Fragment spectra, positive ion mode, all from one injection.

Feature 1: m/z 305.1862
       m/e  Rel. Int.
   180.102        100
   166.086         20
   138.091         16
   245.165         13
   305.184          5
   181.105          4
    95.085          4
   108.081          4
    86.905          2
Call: The ion is C17H25N2O3+. (p = 0.98). Elutes at 198 s.
Peak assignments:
  m/z 305.184 C17H25N2O3+ (precursor)
  m/z 245.165 C15H21N2O+ (C2H4O2 lost)
  m/z 180.102 C10H14NO2+ (C7H11NO lost)
  m/z 166.086 C9H12NO2+ (C8H13NO lost)
  m/z 138.091 C8H12NO+ (C9H13NO2 lost)

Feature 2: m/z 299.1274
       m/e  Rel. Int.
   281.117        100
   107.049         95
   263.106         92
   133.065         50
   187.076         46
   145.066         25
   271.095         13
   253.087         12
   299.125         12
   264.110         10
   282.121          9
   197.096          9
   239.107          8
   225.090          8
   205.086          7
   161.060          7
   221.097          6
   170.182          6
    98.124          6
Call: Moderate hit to Enterolactone, O=C1OCC(Cc2cccc(O)c2)C1Cc1cccc(O)c1; C18H18O4 as [M+H]+. The formula is firmer than the structure. Class: Lignans, neolignans and related compounds / Furanoid lignans. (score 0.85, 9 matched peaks). Elutes at 196 s.
Peak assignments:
  m/z 299.125 C18H19O4+ (precursor)
  m/z 281.117 C18H17O3+ (H2O lost)
  m/z 263.106 C18H15O2+ (2 H2O lost)
  m/z 239.107 C16H15O2+ (C2H4O2 lost)
  m/z 205.086 C12H13O3+ (C6H6O lost)
  m/z 187.076 C12H11O2+ (C6H8O2 lost)
  m/z 161.060 C10H9O2+ (C8H10O2 lost)
  m/z 145.066 C10H9O+ (C8H10O3 lost)
  m/z 133.065 C9H9O+ (C9H10O3 lost)
  m/z 107.049 C7H7O+ (C11H12O3 lost)

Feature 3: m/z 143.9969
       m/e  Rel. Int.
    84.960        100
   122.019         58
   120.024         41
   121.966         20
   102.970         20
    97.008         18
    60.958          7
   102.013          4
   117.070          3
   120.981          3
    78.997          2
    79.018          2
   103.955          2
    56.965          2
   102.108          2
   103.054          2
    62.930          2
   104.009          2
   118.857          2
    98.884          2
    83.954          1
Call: Unassigned. Elutes at 200 s.

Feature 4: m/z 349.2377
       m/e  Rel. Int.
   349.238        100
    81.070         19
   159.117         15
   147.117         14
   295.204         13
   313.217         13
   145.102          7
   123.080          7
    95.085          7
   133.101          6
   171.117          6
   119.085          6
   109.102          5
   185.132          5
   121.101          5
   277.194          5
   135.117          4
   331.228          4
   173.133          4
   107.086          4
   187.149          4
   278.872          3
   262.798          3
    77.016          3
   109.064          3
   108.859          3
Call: Ion C21H33O4+, likely [M+H]+ of C21H32O4; structure open. (p = 0.83). Elutes at 178 s.
Candidates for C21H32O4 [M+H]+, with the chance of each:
  5beta-dihydrocorticosterone, CC12CC(O)C3C(CCC4CC(=O)CCC43C)C1CCC2C(=O)CO 0.21
  CC12CCC(O)C=C1CCC1C2CCC2(C)C1CCC2(O)C(=O)CO (in silico) 0.06
  CC12CCC(O)CC1=CCC1C2CCC23COC(O)(CO)C2CCC13 0.04
  C#CC1(O)C(O)CC2C3CCC4C(O)C(O)CCC4(C)C3CCC21C 0.03
  not listed 0.66
Peak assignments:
  m/z 349.238 C21H33O4+ (precursor)
  m/z 313.217 C21H29O2+ (2 H2O lost)
  m/z 277.194 C21H25+ (H8O4 lost)
  m/z 185.132 C14H17+ (C7H16O4 lost)
  m/z 171.117 C13H15+ (C8H18O4 lost)
  m/z 159.117 C12H15+ (C9H18O4 lost)
  m/z 147.117 C11H15+
  m/z 145.102 C11H13+
  m/z 135.117 C10H15+
  m/z 133.101 C10H13+
  m/z 123.080 C8H11O+
  m/z 121.101 C9H13+
  m/z 119.085 C9H11+
  m/z 109.102 C8H13+
  m/z 109.064 C7H9O+
  m/z 107.086 C8H11+
  m/z 95.085 C7H11+
  m/z 81.070 C6H9+

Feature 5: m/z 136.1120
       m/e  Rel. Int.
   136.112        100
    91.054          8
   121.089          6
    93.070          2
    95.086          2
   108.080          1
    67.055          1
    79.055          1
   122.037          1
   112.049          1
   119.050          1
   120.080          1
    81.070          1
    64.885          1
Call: The ion is C9H14N+. (p = 1.00). Elutes at 203 s.
Peak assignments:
  m/z 136.112 C9H14N+ (precursor)
  m/z 121.089 C8H11N+•
  m/z 120.080 C8H10N+ (CH4 lost)
  m/z 108.080 C7H10N+ (C2H4 lost)
  m/z 95.086 C7H11+ (C2H3N lost)
  m/z 93.070 C7H9+ (C2H5N lost)
  m/z 91.054 C7H7+ (C2H7N lost)
  m/z 81.070 C6H9+ (C3H5N lost)
  m/z 79.055 C6H7+ (C3H7N lost)
  m/z 67.055 C5H7+ (C4H7N lost)

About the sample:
Sample origin: Rattus
Instrument: Q Exactive
Study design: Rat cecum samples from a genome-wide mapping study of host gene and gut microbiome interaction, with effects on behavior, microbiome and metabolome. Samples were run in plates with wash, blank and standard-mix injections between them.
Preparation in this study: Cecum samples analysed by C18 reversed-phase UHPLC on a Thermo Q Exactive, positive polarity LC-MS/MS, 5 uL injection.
Material: cecum
Method: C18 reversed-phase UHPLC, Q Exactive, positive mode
Dataset: SEED - Rat Cecum
Keywords: SEED, CMI, rat, cecum
